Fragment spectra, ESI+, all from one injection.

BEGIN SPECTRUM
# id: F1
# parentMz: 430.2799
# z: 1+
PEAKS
230.1752;100.00 <C12H24NO3+>
116.1070;64.36 <C6H14NO+>
86.0602;28.91 <C4H8NO+>
430.2787;19.41 <precursor>
212.1648;18.42 <C12H22NO2+>
139.1118;12.79 <C9H15O+>
316.2114;7.77 <C16H30NO5+>
119.0856;6.60 <C9H11+>
95.0856;5.64 <C7H11+>
98.0965;5.62 <C6H12N+>
END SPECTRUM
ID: Ion formula C22H40NO7+; adduct and structure open. Elutes at 8.9 min.

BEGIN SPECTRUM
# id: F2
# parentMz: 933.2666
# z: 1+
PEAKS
287.0547;100.00 <C15H11O6+>
207.0654;36.99 <C11H11O4+>
175.0391;17.69 <C10H7O3+>
97.0285;15.08 <C5H5O2+>
317.0655;11.92 <C16H13O7+>
167.0340;10.28 <C8H7O4+>
147.0441;6.93 <C9H7O2+>
119.0492;6.56 <C8H7O+>
321.0967;4.61 <C16H17O7+>
275.0913;4.58 <C15H15O5+>
END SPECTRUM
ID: Ion formula C43H49O23+; adduct and structure open. Elutes at 8.8 min.

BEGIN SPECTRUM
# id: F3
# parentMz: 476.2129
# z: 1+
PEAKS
165.0912;100.00 <C10H13O2+>
73.0287;93.36 <C3H5O2+>
97.0285;80.47 <C5H5O2+>
115.0390;66.36 <C5H7O3+>
85.0285;63.38 <C4H5O2+>
137.0598;29.13 <C8H9O2+>
145.0496;28.96 <C6H9O4+>
127.0390;26.68 <C6H7O3+>
124.0520;18.47 <C7H8O2+•>
133.0648;16.82 <C9H9O+>
END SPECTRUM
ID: Ion C21H34NO11+, likely [M+NH4]+ of C21H30O11; structure open. Likely class: Organooxygen compounds. Elutes at 8.8 min.
Possible structures for C21H30O11 [M+NH4]+ (probability): Gein, C=CCc1ccc(OC2OC(COC3OCC(O)C(O)C3O)C(O)C(O)C2O)c(OC)c1 44% | not listed 56%

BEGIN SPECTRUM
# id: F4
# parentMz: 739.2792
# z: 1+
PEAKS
399.1189;100.00 <C20H19N2O7+>
208.0969;81.93 <C11H14NO3+>
400.1266;76.32 <C14H26NO10S+>
369.1084;74.85 <C19H17N2O6+>
226.1075;68.51 <C11H16NO4+>
368.1005;61.52 <C13H22NO9S+>
204.0657;59.47 <C11H10NO3+>
166.0864;52.05 <C9H12NO2+>
534.1873;33.15 <C19H36NO14S+>
341.1136;32.71 <C18H17N2O5+>
END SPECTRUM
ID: Level 4: C27H47NO19S | [M+NH4]+. Elutes at 8.9 min.

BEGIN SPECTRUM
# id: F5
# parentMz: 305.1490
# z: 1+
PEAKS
164.0708;100.00 <C9H10NO2+>
136.0758;92.14 <C8H10NO+>
152.0708;24.52 <C8H10NO2+>
182.0814;18.49 <C9H12NO3+>
124.0758;8.36 <C7H10NO+>
170.0813;5.32 <C8H12NO3+>
287.1382;5.26 <C16H19N2O3+ loss of H2O>
122.0601;3.03
END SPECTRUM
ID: Ion formula C16H21N2O4+; adduct and structure open. Likely class: Pyridines and derivatives. Elutes at 8.8 min.

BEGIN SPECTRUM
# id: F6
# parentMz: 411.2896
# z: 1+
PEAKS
411.2889;100.00 <precursor>
139.1118;51.12 <C9H15O+>
393.2793;46.29 <C27H37O2+ loss of H2O>
81.0701;39.16 <C6H9+>
85.0649;32.35 <C5H9O+>
157.1013;28.59 <C12H13+>
125.0961;27.76 <C8H13O+>
164.0708;27.71
255.1744;27.54 <C18H23O+>
95.0856;24.67 <C7H11+>
END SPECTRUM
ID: Ion formula C27H39O3+; adduct and structure open. Elutes at 8.9 min.

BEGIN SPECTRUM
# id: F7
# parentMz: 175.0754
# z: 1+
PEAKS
175.0755;100.00 <precursor>
119.0856;88.18 <C9H11+ loss of C2O2>
147.0806;49.05 <C10H11O+ loss of CO>
132.0571;47.02 <C9H8O+•>
91.0543;41.31 <C7H7+ loss of C4H4O2>
160.0521;36.47 <C10H8O2+•>
133.1013;35.47
115.0543;22.16 <C9H7+ loss of C2H4O2>
117.0700;19.70 <C9H9+ loss of C2H2O2>
128.0622;16.49 <C10H8+•>
END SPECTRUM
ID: Ion formula C11H11O2+; adduct and structure open. Elutes at 8.7 min.

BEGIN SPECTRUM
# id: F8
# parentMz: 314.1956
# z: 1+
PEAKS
198.1125;100.00 <C10H16NO3+>
216.1233;70.26 <C10H18NO4+ loss of C6H10O>
86.0601;24.43 <C4H8NO+>
143.1068;15.97 <C8H15O2+>
314.1958;12.04 <precursor>
116.1070;11.84 <C6H14NO+>
71.0858;8.86 <C5H11+>
109.0649;7.79 <C7H9O+>
170.1176;7.36 <C9H16NO2+>
137.0598;5.88 <C8H9O2+>
END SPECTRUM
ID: Ion formula C16H28NO5+; adduct and structure open. Elutes at 8.9 min.

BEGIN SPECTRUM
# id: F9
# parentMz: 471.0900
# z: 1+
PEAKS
471.0899;100.00 <precursor>
309.0364;18.12 <C15H10NaO6+>
204.0657;11.19
308.0286;11.19 <C15H9NaO6+•>
185.0423;9.54 <C6H10NaO5+>
85.0285;7.42 <C4H5O2+>
172.0393;6.28
85.0649;4.64 <C5H9O+>
97.0285;4.14 <C5H5O2+>
163.0393;3.96 <C9H7O3+>
END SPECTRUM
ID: [M+Na]+ of C21H20O11: Kaempferol-3-O-glucoside, O=c1c(OC2OC(CO)C(O)C(O)C2O)c(-c2ccc(O)cc2)oc2cc(O)cc(O)c12, or an isomer much like it. Elutes at 8.8 min.
Possible structures for C21H20O11 [M+Na]+ (probability): Kaempferol-3-O-glucoside, O=c1c(OC2OC(CO)C(O)C(O)C2O)c(-c2ccc(O)cc2)oc2cc(O)cc(O)c12 48% | Cyanidin 3-Galactoside, [O-]c1cc(-c2[o+]c3cc(O)cc(O)c3cc2OC2OC(CO)C(O)C(O)C2O)ccc1O 18% | not listed 34%

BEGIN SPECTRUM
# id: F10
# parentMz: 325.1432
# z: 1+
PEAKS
175.0755;100.00 <C11H11O2+>
137.0598;62.30 <C8H9O2+>
325.1432;44.53 <precursor>
169.0649;20.52 <C12H9O+>
147.0806;18.29 <C10H11O+>
163.0754;17.90 <C10H11O2+>
131.0492;13.81 <C9H7O+>
201.0913;9.88 <C13H13O2+>
189.0910;8.76 <C12H13O2+>
141.0699;8.64 <C11H9+>
END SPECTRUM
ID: Ion formula C20H21O4+; adduct and structure open. Elutes at 8.8 min.

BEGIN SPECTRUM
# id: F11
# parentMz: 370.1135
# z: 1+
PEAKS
179.0341;100.00 <C9H7O4+>
133.0285;22.02 <C8H5O2+>
161.0235;18.43 <C9H5O3+>
111.0441;18.33 <C6H7O2+>
107.0492;15.47 <C7H7O+>
139.0391;15.20 <C7H7O3+>
151.0391;14.54 <C8H7O3+>
129.0547;10.60 <C6H9O3+>
83.0493;9.86 <C5H7O+>
157.0498;9.69 <C7H9O4+>
END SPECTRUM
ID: Ion C16H20NO9+, likely [M+NH4]+ of C16H16O9; structure open. Elutes at 9.0 min.
Possible structures for C16H16O9 [M+NH4]+ (probability): Chlorogenoquinone (Not validated), O=C(C=CC1=CC(=O)C(=O)C=C1)OC1CC(O)(C(=O)O)CC(O)C1O 19% | not listed 81%

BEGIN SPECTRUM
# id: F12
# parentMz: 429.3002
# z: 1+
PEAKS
139.1118;100.00 <C9H15O+>
213.1638;38.92 <C16H21+>
163.1119;29.17 <C11H15O+>
429.2984;26.64 <precursor>
273.1847;24.55 <C18H25O2+>
81.0701;22.47 <C6H9+>
157.1013;20.83 <C12H13+>
145.1013;19.89 <C11H13+>
85.0649;17.83 <C5H9O+>
93.0700;17.04 <C7H9+>
END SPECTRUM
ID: Ion formula C27H41O4+; adduct and structure open. Elutes at 8.9 min.

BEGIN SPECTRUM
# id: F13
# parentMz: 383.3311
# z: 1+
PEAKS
383.3312;100.00 <precursor>
255.2107;70.31 <C19H27+>
81.0701;60.11 <C6H9+>
159.1169;56.74 <C12H15+>
221.1150;41.16
95.0856;38.04 <C7H11+>
145.1013;36.04 <C11H13+>
213.1640;33.72 <C16H21+>
105.0699;33.23 <C8H9+>
93.0699;32.71 <C7H9+>
END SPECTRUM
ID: Ion formula C27H43O+; adduct and structure open. Likely class: Steroids and steroid derivatives. Elutes at 8.9 min.

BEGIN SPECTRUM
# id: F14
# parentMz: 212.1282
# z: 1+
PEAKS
166.0864;100.00 <C9H12NO2+ loss of C2H6O>
138.0914;91.70 <C8H12NO+ loss of C3H6O2>
110.0965;83.45 <C7H12N+>
120.0809;47.58 <C8H10N+ loss of C3H8O3>
96.0808;43.95 <C6H10N+>
212.1283;25.07 <precursor>
95.0730;15.53
108.0808;14.89 <C7H10N+>
93.0700;14.51 <C7H9+>
148.0758;11.63 <C9H10NO+ loss of C2H8O2>
END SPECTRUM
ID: Ion C11H18NO3+, likely [M+H]+ of C11H17NO3; structure open. Elutes at 8.8 min.

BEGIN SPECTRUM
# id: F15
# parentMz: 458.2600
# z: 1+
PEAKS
85.0286;100.00 <C4H5O2+>
73.0287;92.38 <C3H5O2+>
97.0285;86.96 <C5H5O2+>
147.1380;85.21 <C8H19O2+>
145.0497;50.49 <C6H9O4+>
115.0391;50.24 <C5H7O3+>
127.0390;45.75 <C6H7O3+>
133.0495;38.38 <C5H9O4+>
85.1013;31.45 <C6H13+>
154.0862;17.70 <C8H12NO2+>
END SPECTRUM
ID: Ion formula C19H40NO11+; adduct and structure open. Elutes at 8.9 min.

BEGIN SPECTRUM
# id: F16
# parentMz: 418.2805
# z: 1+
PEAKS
211.1695;100.00 <C13H23O2+>
135.1169;50.00 <C10H15+>
109.1013;49.00 <C8H13+>
193.1590;33.42 <C13H21O+>
175.1484;28.03 <C13H19+>
119.0856;22.63 <C9H11+>
215.1799;20.00 <C16H23+>
133.1013;19.34 <C10H13+>
95.0856;16.15 <C7H11+>
81.0701;12.57 <C6H9+>
END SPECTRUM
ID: Ion C21H40NO7+, likely [M+NH4]+ of C21H36O7; structure open. Elutes at 8.8 min.

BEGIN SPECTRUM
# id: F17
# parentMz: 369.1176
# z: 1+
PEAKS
207.0654;100.00 <C11H11O4+>
175.0392;55.62 <C10H7O3+>
147.0441;23.24 <C9H7O2+>
119.0492;22.01 <C8H7O+>
91.0543;8.96 <C7H7+>
127.0391;3.86
337.1072;3.50
369.1155;3.14 <precursor>
END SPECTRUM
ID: Ion formula C17H21O9+; adduct and structure open. Elutes at 8.8 min.

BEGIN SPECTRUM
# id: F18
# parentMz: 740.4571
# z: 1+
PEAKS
740.4588;100.00 <precursor>
85.0286;21.28 <C4H5O2+>
161.1326;15.25 <C12H17+>
97.0285;10.23 <C5H5O2+>
255.2107;8.88 <C19H27+>
207.0655;8.47 <C11H11O4+>
722.4484;7.95 <C39H64NO11+ loss of H2O>
126.1279;7.45 <C8H16N+>
127.0391;7.28 <C6H7O3+>
147.1168;6.69 <C11H15+>
END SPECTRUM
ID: Ion C39H66NO12+, likely [M+H]+ of C39H65NO12; structure open. Elutes at 8.7 min.
Possible structures for C39H65NO12 [M+H]+ (probability): gamma-Tomatine, CC1CCC2(NC1)OC1CC3C4CCC5CC(OC6OC(CO)C(OC7OC(CO)C(O)C(O)C7O)C(O)C6O)CCC5(C)C4CCC3(C)C1C2C 30% | CC1CCC2(NC1)OC1CC3C4CCC5CC(OC6OC(CO)C(O)C(O)C6OC6OC(CO)C(O)C(O)C6O)CCC5(C)C4CCC3(C)C1C2C (in silico) 3% | not listed 67%

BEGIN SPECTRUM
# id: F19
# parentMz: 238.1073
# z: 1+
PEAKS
163.0391;100.00 <C9H7O3+ loss of C3H9NO>
192.1020;74.90 <C11H14NO2+ loss of CH2O2>
238.1075;60.16 <precursor>
164.1071;50.93 <C10H14NO+ loss of C2H2O3>
150.0914;42.31 <C9H12NO+ loss of C3H4O3>
122.0965;30.59 <C8H12N+>
210.1126;27.42 <C11H16NO3+ loss of CO>
220.0971;26.22 <C12H14NO3+ loss of H2O>
149.0838;25.32 <C9H11NO+•>
231.0178;23.19
END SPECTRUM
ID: Ion C12H16NO4+, likely [M+H]+ of C12H15NO4; structure open. Elutes at 9.0 min.

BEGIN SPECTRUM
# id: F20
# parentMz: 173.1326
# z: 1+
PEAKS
173.1327;100.00 <precursor>
131.0857;30.49 <C10H11+ loss of C3H6>
158.1092;29.47 <C12H14+•>
145.1013;17.85 <C11H13+ loss of C2H4>
143.0856;10.49 <C11H11+ loss of C2H6>
119.0857;7.39 <C9H11+ loss of C4H6>
105.0700;3.93 <C8H9+ loss of C5H8>
144.0936;3.74 <C11H12+•>
117.0700;3.47 <C9H9+ loss of C4H8>
129.0700;3.05 <C10H9+ loss of C3H8>
END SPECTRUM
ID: Ion formula C13H17+; adduct and structure open. Elutes at 8.8 min.

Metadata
Organism or sample type: Solanum lycopersicum
Acquired on: Q Exactive
Material: Seedling
Method: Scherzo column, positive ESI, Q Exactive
Extract: methanol-water (1:1)
Time: 2 days post planting
Project: Tomato Endophyte Positive Mode
Tags: Tomato, Endophyte
